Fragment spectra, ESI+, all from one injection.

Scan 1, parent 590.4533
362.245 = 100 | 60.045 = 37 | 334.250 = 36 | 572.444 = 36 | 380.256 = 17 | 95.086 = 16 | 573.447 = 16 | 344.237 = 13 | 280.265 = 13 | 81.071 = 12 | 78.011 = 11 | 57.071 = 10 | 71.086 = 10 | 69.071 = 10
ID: Formula only (level 4): C32H64NO6P, [M+H]+. Elutes at 7.4 min.
Annotated peaks: 57.071 C4H9+ | 60.045 C2H6NO+ | 69.071 C5H9+ | 71.086 C5H11+ | 81.071 C6H9+ | 95.086 C7H11+ | 280.265 C18H34NO+ | 334.250 C17H37NO3P+ | 344.237 C18H35NO3P+ | 362.245 C18H37NO4P+ | 380.256 C18H39NO5P+ | 572.444 C32H63NO5P+ loss of H2O

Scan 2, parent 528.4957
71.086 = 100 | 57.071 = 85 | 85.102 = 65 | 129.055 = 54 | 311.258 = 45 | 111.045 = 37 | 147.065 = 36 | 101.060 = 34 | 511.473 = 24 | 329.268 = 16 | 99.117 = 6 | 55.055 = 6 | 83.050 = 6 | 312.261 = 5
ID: C32H66NO4+; most likely C32H62O4 as [M+NH4]+. No structure assigned. Class: Fatty Acyls. Elutes at 7.4 min.
Annotated peaks: 55.055 C4H7+ | 57.071 C4H9+ | 71.086 C5H11+ | 83.050 C5H7O+ | 85.102 C6H13+ | 99.117 C7H15+ | 101.060 C5H9O2+ | 111.045 C6H7O2+ | 129.055 C6H9O3+ | 147.065 C6H11O4+ | 329.268 C19H37O4+ | 511.473 C32H63O4+ loss of NH3
Chance of each structure for C32H62O4 [M+NH4]+: bis(11-methyldodecyl) hexanedioate, CC(C)CCCCCCCCCCOC(=O)CCCCC(=O)OCCCCCCCCCCC(C)C, p=23% | ditridecyl hexanedioate, CCCCCCCCCCCCCOC(=O)CCCCC(=O)OCCCCCCCCCCCCC, p=6% | bis(3-butylnonyl) hexanedioate, CCCCCCC(CCCC)CCOC(=O)CCCCC(=O)OCCC(CCCC)CCCCCC, p=5% | none of these, p=66%

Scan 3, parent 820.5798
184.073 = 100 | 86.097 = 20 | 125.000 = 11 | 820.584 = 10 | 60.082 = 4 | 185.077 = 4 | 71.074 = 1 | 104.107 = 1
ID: The ion is C47H83NO8P+. Elutes at 7.5 min.
Annotated peaks: 86.097 C5H12N+ | 125.000 C2H6O4P+ | 184.073 C5H15NO4P+ | 820.584 C47H83NO8P+ (precursor)

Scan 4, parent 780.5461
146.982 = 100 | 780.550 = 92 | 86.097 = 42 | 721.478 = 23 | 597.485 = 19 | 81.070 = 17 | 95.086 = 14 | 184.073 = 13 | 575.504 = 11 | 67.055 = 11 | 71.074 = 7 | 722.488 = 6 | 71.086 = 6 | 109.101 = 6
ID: The ion is C42H80NNaO8P+. Elutes at 7.6 min.
Annotated peaks: 67.055 C5H7+ | 71.086 C5H11+ | 81.070 C6H9+ | 86.097 C5H12N+ | 95.086 C7H11+ | 109.101 C8H13+ | 146.982 C2H5NaO4P+ | 721.478 C39H71NaO8P+ loss of C3H9N | 780.550 C42H80NNaO8P+ (precursor)

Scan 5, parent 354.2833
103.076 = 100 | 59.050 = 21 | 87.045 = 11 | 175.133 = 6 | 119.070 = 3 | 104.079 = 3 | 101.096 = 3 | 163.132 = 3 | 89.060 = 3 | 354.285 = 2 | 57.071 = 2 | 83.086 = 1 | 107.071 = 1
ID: C17H40NO6+; most likely C17H36O6 as [M+NH4]+. No structure assigned. Elutes at 7.4 min.
Annotated peaks: 59.050 C3H7O+ | 87.045 C4H7O2+ | 103.076 C5H11O2+ | 175.133 C9H19O3+ | 354.285 C17H40NO6+ (precursor)
Chance of each structure for C17H36O6 [M+NH4]+: CCCCOCCOCCOCOCCOCCOCCCC, p=42% | none of these, p=58%

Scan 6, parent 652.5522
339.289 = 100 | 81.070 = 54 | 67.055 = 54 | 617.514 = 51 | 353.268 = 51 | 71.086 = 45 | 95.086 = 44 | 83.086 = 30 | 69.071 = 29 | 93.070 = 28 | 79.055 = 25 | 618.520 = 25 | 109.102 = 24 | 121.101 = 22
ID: The ion is C39H74NO6+. Elutes at 7.3 min.
Annotated peaks: 67.055 C5H7+ | 69.071 C5H9+ | 71.086 C5H11+ | 79.055 C6H7+ | 81.070 C6H9+ | 83.086 C6H11+ | 93.070 C7H9+ | 95.086 C7H11+ | 109.102 C8H13+ | 121.101 C9H13+ | 339.289 C21H39O3+ | 353.268 C21H37O4+ | 617.514 C39H69O5+ loss of H2O + NH3

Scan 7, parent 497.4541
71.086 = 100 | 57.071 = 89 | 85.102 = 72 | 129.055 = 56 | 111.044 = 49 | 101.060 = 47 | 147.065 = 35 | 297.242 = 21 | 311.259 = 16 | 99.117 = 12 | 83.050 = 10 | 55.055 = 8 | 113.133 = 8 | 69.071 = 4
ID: The ion is C31H61O4+. Elutes at 7.4 min.
Annotated peaks: 55.055 C4H7+ | 57.071 C4H9+ | 71.086 C5H11+ | 83.050 C5H7O+ | 85.102 C6H13+ | 99.117 C7H15+ | 101.060 C5H9O2+ | 111.044 C6H7O2+ | 113.133 C8H17+ | 129.055 C6H9O3+ | 147.065 C6H11O4+ | 297.242 C18H33O3+ | 311.259 C19H35O3+

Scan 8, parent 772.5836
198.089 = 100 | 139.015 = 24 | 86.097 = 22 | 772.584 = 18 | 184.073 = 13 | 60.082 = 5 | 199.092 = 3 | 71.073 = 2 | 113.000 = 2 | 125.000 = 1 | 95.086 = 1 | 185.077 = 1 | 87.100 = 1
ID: The ion is C43H83NO8P+. Elutes at 7.5 min.
Annotated peaks: 60.082 C3H10N+ | 86.097 C5H12N+ | 139.015 C3H8O4P+ | 184.073 C5H15NO4P+ | 198.089 C6H17NO4P+ | 772.584 C43H83NO8P+ (precursor)
Chance of each structure for C43H83NO8P [M]+: CCCCCC=CCC=CCCCCCCCC(=O)OC(COC(=O)CCCCCCCCCCCCCCC)COP(=O)(OC)OCC[N+](C)(C)C (in silico), p=16% | none of these, p=84%

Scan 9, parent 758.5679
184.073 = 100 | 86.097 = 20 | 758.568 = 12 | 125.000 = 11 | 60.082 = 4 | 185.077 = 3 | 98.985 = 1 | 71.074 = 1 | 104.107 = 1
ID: PC 34:2, C42H80NO8P, [M+H]+; phosphatidylcholine by its class-specific fragments. Elutes at 7.5 min.
Annotated peaks: 60.082 C3H10N+ | 86.097 C5H12N+ | 125.000 C2H6O4P+ | 184.073 C5H15NO4P+ | 758.568 C42H81NO8P+ (precursor)

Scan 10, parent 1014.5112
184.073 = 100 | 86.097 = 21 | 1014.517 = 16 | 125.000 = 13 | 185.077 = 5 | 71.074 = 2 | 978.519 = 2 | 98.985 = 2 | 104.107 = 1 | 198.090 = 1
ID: No confident match or formula. Elutes at 7.3 min.

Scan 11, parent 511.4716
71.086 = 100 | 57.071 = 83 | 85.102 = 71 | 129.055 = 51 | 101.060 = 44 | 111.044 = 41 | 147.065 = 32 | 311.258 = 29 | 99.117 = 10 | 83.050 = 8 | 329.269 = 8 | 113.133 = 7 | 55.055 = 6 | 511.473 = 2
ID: The ion is C32H63O4+. Class: Fatty Acyls. Elutes at 7.6 min.
Annotated peaks: 55.055 C4H7+ | 57.071 C4H9+ | 71.086 C5H11+ | 83.050 C5H7O+ | 85.102 C6H13+ | 99.117 C7H15+ | 101.060 C5H9O2+ | 111.044 C6H7O2+ | 113.133 C8H17+ | 129.055 C6H9O3+ | 147.065 C6H11O4+ | 311.258 C19H35O3+ | 329.269 C19H37O4+ | 511.473 C32H63O4+ (precursor)

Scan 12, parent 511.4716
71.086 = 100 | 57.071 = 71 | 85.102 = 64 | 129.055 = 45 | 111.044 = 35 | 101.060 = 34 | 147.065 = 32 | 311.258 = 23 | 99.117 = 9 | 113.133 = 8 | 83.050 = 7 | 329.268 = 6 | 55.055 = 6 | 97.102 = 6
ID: The ion is C32H63O4+. Elutes at 7.3 min.
Annotated peaks: 55.055 C4H7+ | 57.071 C4H9+ | 71.086 C5H11+ | 83.050 C5H7O+ | 85.102 C6H13+ | 97.102 C7H13+ | 99.117 C7H15+ | 101.060 C5H9O2+ | 111.044 C6H7O2+ | 113.133 C8H17+ | 129.055 C6H9O3+ | 147.065 C6H11O4+ | 311.258 C19H35O3+ | 329.268 C19H37O4+

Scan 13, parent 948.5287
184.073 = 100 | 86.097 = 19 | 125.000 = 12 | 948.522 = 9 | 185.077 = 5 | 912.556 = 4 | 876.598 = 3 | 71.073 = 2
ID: Not annotated. Elutes at 7.5 min.

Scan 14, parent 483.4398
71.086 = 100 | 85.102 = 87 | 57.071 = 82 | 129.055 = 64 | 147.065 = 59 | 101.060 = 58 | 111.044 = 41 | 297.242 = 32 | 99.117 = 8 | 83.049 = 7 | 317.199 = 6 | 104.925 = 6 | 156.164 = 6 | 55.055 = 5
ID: C30H59O4+; most likely C30H58O4 as [M+H]+. No structure assigned. Elutes at 7.5 min.
Annotated peaks: 55.055 C4H7+ | 57.071 C4H9+ | 71.086 C5H11+ | 83.049 C5H7O+ | 85.102 C6H13+ | 99.117 C7H15+ | 101.060 C5H9O2+ | 111.044 C6H7O2+ | 129.055 C6H9O3+ | 147.065 C6H11O4+ | 297.242 C18H33O3+
Chance of each structure for C30H58O4 [M+H]+: bis(10-methylundecyl) hexanedioate, CC(C)CCCCCCCCCOC(=O)CCCCC(=O)OCCCCCCCCCC(C)C, p=24% | didodecyl hexanedioate, CCCCCCCCCCCCOC(=O)CCCCC(=O)OCCCCCCCCCCCC, p=9% | bis(2-ethyldecyl) hexanedioate, CCCCCCCCC(CC)COC(=O)CCCCC(=O)OCC(CC)CCCCCCCC, p=5% | bis(2-butyloctyl) hexanedioate, CCCCCCC(CCCC)COC(=O)CCCCC(=O)OCC(CCCC)CCCCCC, p=4% | none of these, p=58%

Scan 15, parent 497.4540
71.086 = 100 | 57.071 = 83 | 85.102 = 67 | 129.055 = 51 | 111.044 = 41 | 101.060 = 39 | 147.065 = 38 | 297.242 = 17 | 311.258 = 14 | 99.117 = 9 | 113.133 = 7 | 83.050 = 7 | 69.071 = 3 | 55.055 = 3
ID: The ion is C31H61O4+. Elutes at 7.5 min.
Annotated peaks: 57.071 C4H9+ | 71.086 C5H11+ | 83.050 C5H7O+ | 85.102 C6H13+ | 99.117 C7H15+ | 101.060 C5H9O2+ | 111.044 C6H7O2+ | 113.133 C8H17+ | 129.055 C6H9O3+ | 147.065 C6H11O4+ | 297.242 C18H33O3+ | 311.258 C19H35O3+

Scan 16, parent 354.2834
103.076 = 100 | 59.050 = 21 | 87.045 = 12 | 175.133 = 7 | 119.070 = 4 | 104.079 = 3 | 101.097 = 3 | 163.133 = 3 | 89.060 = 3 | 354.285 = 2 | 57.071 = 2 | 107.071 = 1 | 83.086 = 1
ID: C17H40NO6+; most likely C17H36O6 as [M+NH4]+. No structure assigned. Elutes at 7.5 min.
Annotated peaks: 59.050 C3H7O+ | 87.045 C4H7O2+ | 103.076 C5H11O2+ | 175.133 C9H19O3+ | 354.285 C17H40NO6+ (precursor)
Chance of each structure for C17H36O6 [M+NH4]+: CCCCOCCOCCOCOCCOCCOCCCC, p=42% | none of these, p=58%

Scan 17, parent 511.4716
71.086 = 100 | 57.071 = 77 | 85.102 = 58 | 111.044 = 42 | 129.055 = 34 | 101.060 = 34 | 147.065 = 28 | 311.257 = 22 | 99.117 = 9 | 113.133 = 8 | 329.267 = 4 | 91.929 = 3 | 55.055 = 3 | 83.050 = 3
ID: The ion is C32H63O4+. Elutes at 7.4 min.
Annotated peaks: 57.071 C4H9+ | 71.086 C5H11+ | 85.102 C6H13+ | 99.117 C7H15+ | 101.060 C5H9O2+ | 111.044 C6H7O2+ | 113.133 C8H17+ | 129.055 C6H9O3+ | 147.065 C6H11O4+ | 311.257 C19H35O3+

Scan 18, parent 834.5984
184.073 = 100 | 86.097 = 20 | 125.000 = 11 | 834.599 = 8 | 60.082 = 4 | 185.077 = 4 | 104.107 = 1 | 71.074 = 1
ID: Fragments are those of a phosphatidylcholine. Mass fits PC 40:6, C48H84NO8P, as [M+H]+. Only the total of carbons and double bonds is known. Elutes at 7.5 min.
Annotated peaks: 86.097 C5H12N+ | 125.000 C2H6O4P+ | 184.073 C5H15NO4P+ | 834.599 C48H85NO8P+ (precursor)

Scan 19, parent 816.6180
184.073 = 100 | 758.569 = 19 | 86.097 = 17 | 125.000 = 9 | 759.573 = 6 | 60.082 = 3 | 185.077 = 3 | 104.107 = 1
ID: Unknown. Elutes at 7.5 min.

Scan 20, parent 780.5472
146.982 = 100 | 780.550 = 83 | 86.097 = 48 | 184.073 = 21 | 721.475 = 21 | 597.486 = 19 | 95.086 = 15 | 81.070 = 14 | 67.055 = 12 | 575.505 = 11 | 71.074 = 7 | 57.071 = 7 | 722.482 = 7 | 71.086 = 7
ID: The ion is C42H80NNaO8P+. Class: Glycerophospholipids. Elutes at 7.4 min.
Annotated peaks: 57.071 C4H9+ | 67.055 C5H7+ | 71.086 C5H11+ | 81.070 C6H9+ | 86.097 C5H12N+ | 95.086 C7H11+ | 146.982 C2H5NaO4P+ | 780.550 C42H80NNaO8P+ (precursor)

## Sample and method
Organism or sample type: Homo sapiens
Study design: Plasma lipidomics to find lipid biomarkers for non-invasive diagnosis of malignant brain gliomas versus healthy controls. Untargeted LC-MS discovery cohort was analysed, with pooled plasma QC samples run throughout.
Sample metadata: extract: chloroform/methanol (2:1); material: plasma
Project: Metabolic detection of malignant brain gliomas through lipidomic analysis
Tags: Malignant brain gliomas, Lipidomics
